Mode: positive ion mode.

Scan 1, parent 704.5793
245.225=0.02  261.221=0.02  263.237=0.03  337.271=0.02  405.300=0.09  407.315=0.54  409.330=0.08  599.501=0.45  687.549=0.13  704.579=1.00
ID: Composition C43H78NO6+; not identified further. Likely class: Glycerolipids. RT = 8.3 min.
Annotated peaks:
704.579 precursor
599.501 C39H67O4+
409.330 C25H45O4+
407.315 C25H43O4+
405.300 C25H41O4+
263.237 C18H31O+

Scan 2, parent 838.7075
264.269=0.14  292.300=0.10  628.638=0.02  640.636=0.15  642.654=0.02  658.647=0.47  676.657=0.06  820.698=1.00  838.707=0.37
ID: Likely formula C50H95NO8 ([M+H]+, ion C50H96NO8+). Likely class: Sphingolipids. RT = 8.4 min.
Annotated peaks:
838.707 precursor
820.698 C50H94NO7+ loss of H2O
676.657 C44H86NO3+
658.647 C44H84NO2+
640.636 C44H82NO+
292.300 C20H38N+
264.269 C18H34N+

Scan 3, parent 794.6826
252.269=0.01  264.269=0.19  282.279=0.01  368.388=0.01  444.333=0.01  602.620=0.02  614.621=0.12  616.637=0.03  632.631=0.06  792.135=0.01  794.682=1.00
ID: Likely formula C48H93NO8 ([M+H-H2O]+, ion C48H92NO7+). Likely class: Sphingolipids. RT = 8.4 min.
Annotated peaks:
794.682 precursor
632.631 C42H82NO2+
616.637 C42H82NO+
614.621 C42H80NO+
602.620 C41H80NO+
368.388 C24H50NO+
282.279 C18H36NO+
264.269 C18H34N+
252.269 C17H34N+

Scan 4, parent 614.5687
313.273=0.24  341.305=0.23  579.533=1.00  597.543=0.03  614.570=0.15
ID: Lipid: DG 16:0_18:0 (C37H72O5, [M+NH4]+). Branching and the place of the chain on the backbone are not determined. RT = 8.5 min.
Annotated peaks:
614.570 precursor
579.533 C37H71O4+ loss of H2O + NH3
341.305 C21H41O3+
313.273 C19H37O3+

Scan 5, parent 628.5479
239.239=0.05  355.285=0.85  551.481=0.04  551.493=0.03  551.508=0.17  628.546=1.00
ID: Likely formula C37H70O6 ([M+NH4]+, ion C37H74NO6+). Likely class: Glycerolipids. RT = 8.5 min.
Annotated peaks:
628.546 precursor
551.508 C35H67O4+ loss of C2H7NO2
355.285 C21H39O4+
239.239 C16H31O+

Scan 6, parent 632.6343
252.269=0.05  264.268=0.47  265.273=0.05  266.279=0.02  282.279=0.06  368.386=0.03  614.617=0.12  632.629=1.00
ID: Composition C42H82NO2+; not identified further. Likely class: Sphingolipids. RT = 8.5 min.
Annotated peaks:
632.629 precursor
282.279 C18H36NO+
264.268 C18H34N+
252.269 C17H34N+

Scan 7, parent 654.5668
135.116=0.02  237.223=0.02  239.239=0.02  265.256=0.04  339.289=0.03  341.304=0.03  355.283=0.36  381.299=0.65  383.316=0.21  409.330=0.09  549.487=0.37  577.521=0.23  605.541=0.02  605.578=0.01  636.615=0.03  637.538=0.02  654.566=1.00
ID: Likely formula C39H72O6 ([M+NH4]+, ion C39H76NO6+). Likely class: Glycerolipids. RT = 8.5 min.
Annotated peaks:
654.566 precursor
577.521 C37H69O4+ loss of C2H7NO2
549.487 C35H65O4+
409.330 C25H45O4+
383.316 C23H43O4+
381.299 C23H41O4+
355.283 C21H39O4+
341.304 C21H41O3+
339.289 C21H39O3+

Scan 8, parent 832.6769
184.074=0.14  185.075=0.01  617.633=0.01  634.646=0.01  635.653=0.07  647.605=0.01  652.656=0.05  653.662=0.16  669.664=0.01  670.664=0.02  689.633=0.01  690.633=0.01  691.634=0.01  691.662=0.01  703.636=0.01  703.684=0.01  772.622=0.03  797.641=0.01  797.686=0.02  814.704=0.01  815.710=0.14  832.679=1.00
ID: Formula only (level 4): ion C47H95NO8P+; adduct uncertain. RT = 8.5 min.
Annotated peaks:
832.679 precursor
772.622 C44H87NO7P+ loss of C3H8O
703.636 C42H88O5P+
691.662 C45H87O4+
691.634 C41H88O5P+
653.662 C46H85O+
647.605 C39H84O4P+
635.653 C46H83+
184.074 C5H15NO4P+

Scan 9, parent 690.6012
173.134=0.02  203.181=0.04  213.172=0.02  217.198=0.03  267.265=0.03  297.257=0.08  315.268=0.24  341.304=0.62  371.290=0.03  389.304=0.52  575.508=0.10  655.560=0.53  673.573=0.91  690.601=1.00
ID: Level 3: DG 18:0_22:4 | C43H76O5 | [M+NH4]+. Double-bond positions are not determined. RT = 8.5 min.
Annotated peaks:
690.601 precursor
673.573 C43H77O5+ loss of NH3
389.304 C25H41O3+
341.304 C21H41O3+
315.268 C22H35O+
297.257 C22H33+
203.181 C15H23+

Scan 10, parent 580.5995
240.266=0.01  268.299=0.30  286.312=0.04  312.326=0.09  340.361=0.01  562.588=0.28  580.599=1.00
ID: Likely formula C38H77NO2 ([M+H]+, ion C38H78NO2+). RT = 8.6 min.
Annotated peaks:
580.599 precursor
562.588 C38H76NO+ loss of H2O
312.326 C20H42NO+
286.312 C18H40NO+
268.299 C18H38N+
Structure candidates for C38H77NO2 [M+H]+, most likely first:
N-[(2S,3R)-3-hydroxyoctadecan-2-yl]icosanamide, CCCCCCCCCCCCCCCCCCCC(=O)NC(C)C(O)CCCCCCCCCCCCCCC: 0.29
N-(1-hydroxyoctadecan-2-yl)icosanamide, CCCCCCCCCCCCCCCCCCCC(=O)NC(CO)CCCCCCCCCCCCCCCC: 0.10
none of these: 0.61

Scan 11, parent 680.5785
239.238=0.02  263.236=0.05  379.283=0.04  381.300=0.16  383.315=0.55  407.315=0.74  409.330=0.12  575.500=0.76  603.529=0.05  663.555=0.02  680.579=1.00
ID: Likely formula C41H74O6 ([M+NH4]+, ion C41H78NO6+). Likely class: Glycerolipids. RT = 8.6 min.
Annotated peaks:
680.579 precursor
575.500 C37H67O4+
409.330 C25H45O4+
407.315 C25H43O4+
383.315 C23H43O4+
381.300 C23H41O4+
379.283 C23H39O4+
263.236 C18H31O+

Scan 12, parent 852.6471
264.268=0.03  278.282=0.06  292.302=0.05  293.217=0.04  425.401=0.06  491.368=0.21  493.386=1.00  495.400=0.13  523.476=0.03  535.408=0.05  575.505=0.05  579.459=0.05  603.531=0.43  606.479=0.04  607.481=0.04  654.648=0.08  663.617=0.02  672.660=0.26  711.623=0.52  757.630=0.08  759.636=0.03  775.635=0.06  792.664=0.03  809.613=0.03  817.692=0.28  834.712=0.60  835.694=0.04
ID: phosphatidylethanolamine; PE 44:4; C49H90NO8P; [M+H]+. Only the total of carbons and double bonds is known. RT = 8.6 min.
Annotated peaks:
775.635 C48H88O5P+ loss of CH3NO3
575.505 C37H67O4+
495.400 C30H56O3P+
493.386 C30H53O5+
491.368 C30H52O3P+
425.401 C27H53O3+
292.302 C20H38N+

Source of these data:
Species: Mus musculus
Sample metadata: method: positive ion mode; material: Sciatic Nerve; genotype: db/db diabetic; health: diabetic
Data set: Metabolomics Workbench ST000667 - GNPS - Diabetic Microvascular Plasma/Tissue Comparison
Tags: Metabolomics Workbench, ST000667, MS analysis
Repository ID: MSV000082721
